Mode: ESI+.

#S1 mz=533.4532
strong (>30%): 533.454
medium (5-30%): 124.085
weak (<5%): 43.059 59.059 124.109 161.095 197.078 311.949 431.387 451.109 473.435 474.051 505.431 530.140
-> Not annotated. RT 14.7 min.

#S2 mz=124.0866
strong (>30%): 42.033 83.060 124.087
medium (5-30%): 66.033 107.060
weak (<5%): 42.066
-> The ion is C6H10N3+. Confidence 1.00. RT 14.7 min.
Peaks: m/z 124.087 precursor | m/z 107.060 C6H7N2+ (loss of NH3) | m/z 83.060 C4H7N2+ (loss of C2H3N) | m/z 66.033 C4H4N+ (loss of C2H6N2) | m/z 42.033 C2H4N+ (loss of C4H6N2)

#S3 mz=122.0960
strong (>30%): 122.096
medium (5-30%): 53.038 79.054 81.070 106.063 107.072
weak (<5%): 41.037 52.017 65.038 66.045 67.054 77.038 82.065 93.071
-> The ion is C8H12N+. Class: Pyridines and derivatives. Confidence 1.00. RT 14.7 min.
Peaks: m/z 122.096 precursor | m/z 107.072 C7H9N+• | m/z 81.070 C6H9+ (loss of C2H3N) | m/z 79.054 C6H7+ (loss of C2H5N) | m/z 77.038 C6H5+ (loss of C2H7N) | m/z 67.054 C5H7+ (loss of C3H5N) | m/z 65.038 C5H5+ (loss of C3H7N) | m/z 53.038 C4H5+ (loss of C4H7N) | m/z 52.017 C3H2N+ (loss of C5H10)

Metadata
Source: Aspergillus section Flavi
MS platform: Agilent Quadrupole Time-of-Flight LC/MS
Preparation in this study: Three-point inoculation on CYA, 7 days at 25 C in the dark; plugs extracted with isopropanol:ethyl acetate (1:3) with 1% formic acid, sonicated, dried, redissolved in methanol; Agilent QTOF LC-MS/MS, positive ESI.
Medium: Czapek yeast agar (CYA)
Extract: isopropanol:ethyl acetate (1:3) with 1% formic acid
Time: 7 days
Material: agar culture plugs
Title: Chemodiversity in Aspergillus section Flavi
